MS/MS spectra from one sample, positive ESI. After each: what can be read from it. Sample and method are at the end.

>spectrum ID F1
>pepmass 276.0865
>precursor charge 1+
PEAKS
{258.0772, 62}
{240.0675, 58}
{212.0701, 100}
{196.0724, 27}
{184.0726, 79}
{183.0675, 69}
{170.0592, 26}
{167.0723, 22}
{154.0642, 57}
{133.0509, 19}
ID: Level 4: C14H13NO5 | [M+H]+. It comes off at 4.1 min.
Annotated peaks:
- 154.0642: C11H8N+
- 167.0723: C12H9N+•
- 170.0592: C11H8NO+
- 183.0675: C12H9NO+•
- 196.0724: C10H12O4+•
- 212.0701: C13H10NO2+
- 240.0675: C14H10NO3+
- 258.0772: C14H12NO4+

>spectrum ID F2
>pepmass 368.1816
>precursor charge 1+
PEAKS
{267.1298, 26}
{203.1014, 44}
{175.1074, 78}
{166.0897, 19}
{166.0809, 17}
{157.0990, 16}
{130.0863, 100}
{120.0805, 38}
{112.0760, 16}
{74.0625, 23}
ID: Ion C17H26N3O6+, likely [M+H]+ of C17H25N3O6; structure open. Class: Polypeptides. It comes off at 4.1 min.
Chance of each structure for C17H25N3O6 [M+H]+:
- Thr-Thr-Phe, CC(O)C(N)C(=O)NC(C(=O)NC(Cc1ccccc1)C(=O)O)C(C)O: 0.52
- something else: 0.48
Annotated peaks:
- 112.0760: C6H10NO+
- 120.0805: C8H10N+
- 130.0863: C6H12NO2+
- 175.1074: C7H15N2O3+

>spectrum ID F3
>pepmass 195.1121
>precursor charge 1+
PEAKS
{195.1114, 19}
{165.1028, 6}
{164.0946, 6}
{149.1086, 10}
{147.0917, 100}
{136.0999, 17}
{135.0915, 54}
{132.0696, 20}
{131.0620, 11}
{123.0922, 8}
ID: Ion C10H15N2O2+, likely [M+H]+ of C10H14N2O2; structure open. It comes off at 4.2 min.
Chance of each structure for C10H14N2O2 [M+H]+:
- [3-(4,6-dimethylpyrimidin-2-yl)oxetan-3-yl]methanol, Cc1cc(C)nc(C2(CO)COC2)n1: 0.10
- something else: 0.90
Annotated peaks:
- 123.0922: C7H11N2+
- 135.0915: C8H11N2+
- 136.0999: C8H12N2+•
- 147.0917: C9H11N2+
- 149.1086: C9H13N2+
- 165.1028: C9H13N2O+
- 195.1114: C10H15N2O2+ precursor

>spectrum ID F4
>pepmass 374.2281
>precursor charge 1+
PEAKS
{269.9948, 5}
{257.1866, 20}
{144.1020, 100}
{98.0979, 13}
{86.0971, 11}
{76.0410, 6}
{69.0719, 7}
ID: Ion C17H32N3O6+, likely [M+H]+ of C17H31N3O6; structure open. It comes off at 4.2 min.
Annotated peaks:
- 86.0971: C5H12N+
- 144.1020: C7H14NO2+
- 257.1866: C13H25N2O3+

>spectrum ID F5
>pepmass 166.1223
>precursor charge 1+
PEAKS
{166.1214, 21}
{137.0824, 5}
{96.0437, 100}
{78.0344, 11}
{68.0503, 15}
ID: Composition C10H16NO+; not identified further. It comes off at 4.2 min.
Annotated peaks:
- 68.0503: C4H6N+
- 78.0344: C5H4N+
- 96.0437: C5H6NO+
- 166.1214: C10H16NO+ precursor

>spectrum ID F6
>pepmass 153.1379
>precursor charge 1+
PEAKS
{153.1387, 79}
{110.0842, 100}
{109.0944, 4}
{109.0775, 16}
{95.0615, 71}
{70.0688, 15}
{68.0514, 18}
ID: Composition C9H17N2+; not identified further. It comes off at 4.2 min.
Annotated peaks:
- 95.0615: C5H7N2+
- 153.1387: C9H17N2+ precursor

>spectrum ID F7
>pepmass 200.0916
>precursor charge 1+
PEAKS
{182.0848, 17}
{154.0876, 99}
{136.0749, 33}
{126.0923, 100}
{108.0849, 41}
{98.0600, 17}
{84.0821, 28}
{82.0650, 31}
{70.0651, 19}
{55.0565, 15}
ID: Composition C9H14NO4+; not identified further. Class: Carboxylic acids and derivatives. It comes off at 4.2 min.
Annotated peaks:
- 70.0651: C4H8N+
- 82.0650: C5H8N+
- 98.0600: C5H8NO+
- 126.0923: C7H12NO+
- 136.0749: C8H10NO+
- 154.0876: C8H12NO2+

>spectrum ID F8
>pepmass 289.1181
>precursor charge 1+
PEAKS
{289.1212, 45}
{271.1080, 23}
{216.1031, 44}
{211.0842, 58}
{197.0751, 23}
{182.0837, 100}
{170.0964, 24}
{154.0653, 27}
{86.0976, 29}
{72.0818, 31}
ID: Ion C15H17N2O4+, likely [M+H]+ of C15H16N2O4; structure open. It comes off at 4.2 min.
Chance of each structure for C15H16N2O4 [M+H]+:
- Apaziquone, Cn1c(C=CCO)c(CO)c2c1C(=O)C=C(N1CC1)C2=O: 0.30
- OCC(O)C(O)C(O)c1nccc2c1[nH]c1ccccc12 (in silico): 0.08
- something else: 0.62
Annotated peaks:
- 72.0818: C4H10N+
- 86.0976: C5H12N+
- 154.0653: C11H8N+
- 170.0964: C12H12N+
- 182.0837: C12H10N2+•
- 211.0842: C10H13NO4+•
- 216.1031: C13H14NO2+
- 271.1080: C15H15N2O3+
- 289.1212: C15H17N2O4+ precursor

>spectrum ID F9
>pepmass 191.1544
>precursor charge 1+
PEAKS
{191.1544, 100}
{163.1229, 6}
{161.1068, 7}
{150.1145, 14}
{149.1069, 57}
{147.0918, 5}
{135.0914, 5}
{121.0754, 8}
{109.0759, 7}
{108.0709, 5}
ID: Ion C12H19N2+, likely [M+H]+ of C12H18N2; structure open. It comes off at 4.2 min.
Annotated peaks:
- 109.0759: C6H9N2+
- 121.0754: C7H9N2+
- 135.0914: C8H11N2+
- 147.0918: C9H11N2+
- 149.1069: C9H13N2+
- 150.1145: C9H14N2+•
- 161.1068: C10H13N2+
- 163.1229: C10H15N2+
- 191.1544: C12H19N2+ precursor

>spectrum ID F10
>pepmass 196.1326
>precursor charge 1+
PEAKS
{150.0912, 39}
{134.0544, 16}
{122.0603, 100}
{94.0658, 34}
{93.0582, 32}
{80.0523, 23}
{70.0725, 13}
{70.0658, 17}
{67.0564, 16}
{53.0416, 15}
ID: Composition C11H18NO2+; not identified further. It comes off at 4.2 min.
Annotated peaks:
- 70.0658: C4H8N+
- 93.0582: C6H7N+•
- 94.0658: C6H8N+
- 122.0603: C7H8NO+
- 150.0912: C9H12NO+

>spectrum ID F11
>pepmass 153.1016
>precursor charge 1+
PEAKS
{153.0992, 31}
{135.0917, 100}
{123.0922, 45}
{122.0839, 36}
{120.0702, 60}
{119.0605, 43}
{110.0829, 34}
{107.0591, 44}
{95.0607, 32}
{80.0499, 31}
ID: Ion C8H13N2O+, likely [M+H]+ of C8H12N2O; structure open. It comes off at 4.3 min.
Annotated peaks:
- 80.0499: C5H6N+
- 95.0607: C5H7N2+
- 119.0605: C7H7N2+
- 122.0839: C7H10N2+•
- 123.0922: C7H11N2+
- 135.0917: C8H11N2+

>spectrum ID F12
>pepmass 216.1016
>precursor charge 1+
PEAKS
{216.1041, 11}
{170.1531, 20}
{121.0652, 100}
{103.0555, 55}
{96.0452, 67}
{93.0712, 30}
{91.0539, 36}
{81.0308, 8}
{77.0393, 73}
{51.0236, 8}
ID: Ion C13H14NO2+, likely [M+H]+ of C13H13NO2; structure open. It comes off at 4.3 min.
Annotated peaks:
- 51.0236: C4H3+
- 77.0393: C6H5+
- 91.0539: C7H7+
- 96.0452: C5H6NO+
- 103.0555: C8H7+
- 121.0652: C8H9O+
- 216.1041: C13H14NO2+ precursor

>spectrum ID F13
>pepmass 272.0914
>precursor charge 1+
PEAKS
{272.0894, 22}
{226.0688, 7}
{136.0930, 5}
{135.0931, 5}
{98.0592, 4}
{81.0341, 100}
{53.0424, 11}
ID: Composition C15H14NO4+; not identified further. Another ion of the same compound would help confirm this. It comes off at 4.3 min.
Annotated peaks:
- 81.0341: C5H5O+
- 98.0592: C5H8NO+
- 272.0894: C15H14NO4+ precursor

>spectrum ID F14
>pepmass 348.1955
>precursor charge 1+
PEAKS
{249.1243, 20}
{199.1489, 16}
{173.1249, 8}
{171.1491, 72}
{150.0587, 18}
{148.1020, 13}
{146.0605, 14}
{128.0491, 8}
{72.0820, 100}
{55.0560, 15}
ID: Ion C15H30N3O4S+, likely [M+H]+ of C15H29N3O4S; structure open. It comes off at 4.3 min.
Chance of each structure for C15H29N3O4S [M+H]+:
- Val-Val-Met, CSCCC(NC(=O)C(NC(=O)C(N)C(C)C)C(C)C)C(=O)O: 0.39
- something else: 0.61
Annotated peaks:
- 72.0820: C4H10N+
- 128.0491: C9H6N+
- 146.0605: C9H8NO+
- 150.0587: C5H12NO2S+
- 171.1491: C9H19N2O+

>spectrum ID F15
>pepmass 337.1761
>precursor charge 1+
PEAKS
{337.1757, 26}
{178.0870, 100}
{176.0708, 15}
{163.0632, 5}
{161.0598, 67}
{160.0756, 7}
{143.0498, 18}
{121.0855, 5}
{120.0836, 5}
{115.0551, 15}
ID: Ion C17H25N2O5+, likely [M+H]+ of C17H24N2O5; structure open. Class: Carboxylic acids and derivatives. It comes off at 4.3 min.
Chance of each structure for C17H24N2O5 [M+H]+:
- CCC(C)C(NC(=O)C1Cc2cc(O)c(O)cc2C(C)N1)C(=O)O (in silico): 0.07
- CC(C)CC(NC(=O)C1Cc2cc(O)c(O)cc2C(C)N1)C(=O)O (in silico): 0.03
- something else: 0.90
Annotated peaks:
- 115.0551: C9H7+
- 121.0855: C5H13O3+
- 143.0498: C10H7O+
- 160.0756: C10H10NO+
- 161.0598: C10H9O2+
- 176.0708: C10H10NO2+
- 178.0870: C10H12NO2+
- 337.1757: C17H25N2O5+ precursor

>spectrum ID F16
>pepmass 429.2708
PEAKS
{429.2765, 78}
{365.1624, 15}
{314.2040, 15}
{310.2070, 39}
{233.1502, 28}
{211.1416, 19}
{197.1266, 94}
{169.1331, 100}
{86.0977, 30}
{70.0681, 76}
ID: Not annotated. It comes off at 4.3 min.

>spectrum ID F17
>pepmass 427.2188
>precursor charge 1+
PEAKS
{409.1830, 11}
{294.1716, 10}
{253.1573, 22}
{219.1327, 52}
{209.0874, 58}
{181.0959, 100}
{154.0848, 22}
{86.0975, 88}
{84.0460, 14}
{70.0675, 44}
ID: Ion C19H31N4O7+, likely [M+H]+ of C19H30N4O7; structure open. Class: Polypeptides. It comes off at 4.4 min.
Annotated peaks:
- 86.0975: C5H12N+
- 154.0848: C6H10N4O+•
- 209.0874: C5H13N4O5+
- 219.1327: C9H19N2O4+
- 294.1716: C16H24NO4+
- 409.1830: C19H27N3O7+•

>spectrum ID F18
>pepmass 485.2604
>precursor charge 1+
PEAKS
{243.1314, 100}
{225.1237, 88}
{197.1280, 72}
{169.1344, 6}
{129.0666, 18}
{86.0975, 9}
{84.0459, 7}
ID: Composition C22H37N4O8+; not identified further. It comes off at 4.4 min.
Annotated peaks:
- 86.0975: C5H12N+
- 129.0666: C5H9N2O2+
- 169.1344: C9H17N2O+
- 197.1280: C10H17N2O2+
- 225.1237: C11H17N2O3+
- 243.1314: C6H19N4O6+

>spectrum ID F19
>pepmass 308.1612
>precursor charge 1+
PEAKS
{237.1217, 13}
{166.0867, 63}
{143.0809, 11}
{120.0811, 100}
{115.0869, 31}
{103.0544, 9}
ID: Ion C15H22N3O4+, likely [M+H]+ of C15H21N3O4; structure open. It comes off at 4.4 min.
Annotated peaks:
- 103.0544: C8H7+
- 115.0869: C5H11N2O+
- 120.0811: C8H10N+
- 143.0809: C6H11N2O2+
- 166.0867: C9H12NO2+

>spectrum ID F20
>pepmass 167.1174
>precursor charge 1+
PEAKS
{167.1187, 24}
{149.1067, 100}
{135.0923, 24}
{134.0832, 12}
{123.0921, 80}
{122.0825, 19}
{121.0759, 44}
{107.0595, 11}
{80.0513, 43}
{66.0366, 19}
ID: Ion C9H15N2O+, likely [M+H]+ of C9H14N2O; structure open. Class: Diazines. It comes off at 4.4 min.
Annotated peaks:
- 107.0595: C6H7N2+
- 121.0759: C7H9N2+
- 123.0921: C7H11N2+
- 134.0832: C8H10N2+•
- 135.0923: C8H11N2+
- 149.1067: C9H13N2+
- 167.1187: C9H15N2O+ precursor

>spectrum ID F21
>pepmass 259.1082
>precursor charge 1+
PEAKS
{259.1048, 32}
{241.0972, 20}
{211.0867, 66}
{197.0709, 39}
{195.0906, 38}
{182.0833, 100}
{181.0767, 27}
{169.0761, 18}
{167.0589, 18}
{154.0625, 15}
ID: Ion C14H15N2O3+, likely [M+H]+ of C14H14N2O3; structure open. It comes off at 4.4 min.
Chance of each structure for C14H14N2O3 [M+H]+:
- OCC(O)C(O)c1nccc2c1[nH]c1ccccc12 (in silico): 0.16
- OC(O)C(O)Cc1nccc2c1[nH]c1ccccc12 (in silico): 0.03
- something else: 0.81
Annotated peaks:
- 154.0625: C8H10O3+•
- 167.0589: C8H9NO3+•
- 169.0761: C11H9N2+
- 181.0767: C12H9N2+
- 182.0833: C12H10N2+•
- 195.0906: C13H11N2+
- 197.0709: C12H9N2O+
- 211.0867: C13H11N2O+
- 241.0972: C14H13N2O2+

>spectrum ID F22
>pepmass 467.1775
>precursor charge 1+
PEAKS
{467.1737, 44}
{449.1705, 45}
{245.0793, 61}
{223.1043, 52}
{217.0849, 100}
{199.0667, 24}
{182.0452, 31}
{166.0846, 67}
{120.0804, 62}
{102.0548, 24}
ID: Composition C20H27N4O9+; not identified further. Class: Polypeptides. It comes off at 4.4 min.
Annotated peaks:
- 102.0548: C4H8NO2+
- 120.0804: C8H10N+
- 182.0452: C8H8NO4+
- 223.1043: C6H15N4O5+
- 245.0793: C12H11N3O3+•
- 449.1705: C20H25N4O8+
- 467.1737: C20H27N4O9+ precursor

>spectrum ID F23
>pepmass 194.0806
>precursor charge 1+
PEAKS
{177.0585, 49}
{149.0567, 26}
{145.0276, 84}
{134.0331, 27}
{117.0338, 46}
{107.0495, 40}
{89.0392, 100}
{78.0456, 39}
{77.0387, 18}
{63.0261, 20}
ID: Composition C10H12NO3+; not identified further. Class: Cinnamic acids and derivatives. It comes off at 4.4 min.
Annotated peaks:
- 77.0387: C6H5+
- 78.0456: C6H6+•
- 89.0392: C7H5+
- 107.0495: C7H7O+
- 117.0338: C8H5O+
- 145.0276: C9H5O2+

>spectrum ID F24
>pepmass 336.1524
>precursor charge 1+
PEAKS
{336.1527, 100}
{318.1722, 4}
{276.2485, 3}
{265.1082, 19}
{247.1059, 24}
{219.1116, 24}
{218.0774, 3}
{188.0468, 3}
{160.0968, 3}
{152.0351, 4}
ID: Composition C14H23N3NaO5+; not identified further. Another ion of the same compound would help confirm this. It comes off at 4.5 min.
Annotated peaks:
- 152.0351: C7H6NO3+
- 160.0968: C7H14NO3+
- 218.0774: C7H12N3O5+
- 247.1059: C11H16N2NaO3+
- 336.1527: C14H23N3NaO5+ precursor

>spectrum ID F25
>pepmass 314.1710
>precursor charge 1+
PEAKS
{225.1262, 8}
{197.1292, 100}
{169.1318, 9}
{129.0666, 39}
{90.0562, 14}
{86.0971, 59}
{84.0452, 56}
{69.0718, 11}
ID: Composition C14H24N3O5+; not identified further. It comes off at 4.5 min.
Annotated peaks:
- 84.0452: C4H6NO+
- 86.0971: C5H12N+
- 90.0562: C3H8NO2+
- 129.0666: C5H9N2O2+
- 197.1292: C10H17N2O2+

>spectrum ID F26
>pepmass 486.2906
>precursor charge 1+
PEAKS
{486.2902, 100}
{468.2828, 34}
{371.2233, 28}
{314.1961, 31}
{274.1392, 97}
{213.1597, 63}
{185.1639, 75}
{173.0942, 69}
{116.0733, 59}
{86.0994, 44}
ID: Ion C22H40N5O7+, likely [M+H]+ of C22H39N5O7; structure open. Class: Polypeptides. It comes off at 4.5 min.
Annotated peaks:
- 173.0942: C10H11N3+•
- 213.1597: C11H21N2O2+
- 274.1392: C11H20N3O5+
- 314.1961: C16H28NO5+
- 371.2233: C21H29N3O3+•
- 468.2828: C22H38N5O6+
- 486.2902: C22H40N5O7+ precursor

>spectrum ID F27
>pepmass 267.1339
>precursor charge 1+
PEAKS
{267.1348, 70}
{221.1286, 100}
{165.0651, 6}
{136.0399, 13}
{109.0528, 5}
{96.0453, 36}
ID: Composition C13H19N2O4+; not identified further. Class: Carboxylic acids and derivatives. It comes off at 4.5 min.
Annotated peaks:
- 96.0453: C5H6NO+
- 136.0399: C7H6NO2+
- 165.0651: C8H9N2O2+
- 221.1286: C12H17N2O2+
- 267.1348: C13H19N2O4+ precursor

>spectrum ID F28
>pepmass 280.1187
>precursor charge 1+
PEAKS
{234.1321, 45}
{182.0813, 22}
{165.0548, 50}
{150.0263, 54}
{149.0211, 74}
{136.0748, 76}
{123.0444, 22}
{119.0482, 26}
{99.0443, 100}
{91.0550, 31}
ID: Ion C14H18NO5+, likely [M+H]+ of C14H17NO5; structure open. Class: Carboxylic acids and derivatives. It comes off at 4.6 min.
Chance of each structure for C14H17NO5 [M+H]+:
- CC(=O)CCC(=O)NC(Cc1ccc(O)cc1)C(=O)O (in silico): 0.10
- something else: 0.90
Annotated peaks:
- 91.0550: C7H7+
- 99.0443: C5H7O2+
- 123.0444: C7H7O2+
- 136.0748: C8H10NO+
- 165.0548: C9H9O3+
- 182.0813: C9H12NO3+

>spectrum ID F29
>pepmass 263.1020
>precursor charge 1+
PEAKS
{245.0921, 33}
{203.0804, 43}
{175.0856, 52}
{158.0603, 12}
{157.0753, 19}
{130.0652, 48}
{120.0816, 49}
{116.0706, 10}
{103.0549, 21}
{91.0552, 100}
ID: Composition C13H15N2O4+; not identified further. Class: Carboxylic acids and derivatives. It comes off at 4.6 min.
Annotated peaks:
- 91.0552: C7H7+
- 103.0549: C8H7+
- 116.0706: C5H10NO2+
- 120.0816: C8H10N+
- 130.0652: C9H8N+
- 157.0753: C10H9N2+
- 158.0603: C10H8NO+
- 203.0804: C11H11N2O2+
- 245.0921: C13H13N2O3+

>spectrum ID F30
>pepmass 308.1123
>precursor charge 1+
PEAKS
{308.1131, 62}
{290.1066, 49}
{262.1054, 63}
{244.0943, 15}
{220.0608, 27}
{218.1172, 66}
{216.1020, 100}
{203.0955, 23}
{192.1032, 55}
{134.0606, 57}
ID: Ion C15H18NO6+, likely [M+H]+ of C15H17NO6; structure open. It comes off at 4.6 min.
Annotated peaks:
- 134.0606: C8H8NO+
- 192.1032: C11H14NO2+
- 203.0955: C12H13NO2+•
- 216.1020: C13H14NO2+
- 218.1172: C13H16NO2+
- 220.0608: C11H10NO4+
- 244.0943: C11H16O6+•
- 308.1131: C15H18NO6+ precursor

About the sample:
Source given for the study: vinegar
Mass spectrometer: Agilent 5977B,  TripleTOF5600
Material: commercial vinegar
Study: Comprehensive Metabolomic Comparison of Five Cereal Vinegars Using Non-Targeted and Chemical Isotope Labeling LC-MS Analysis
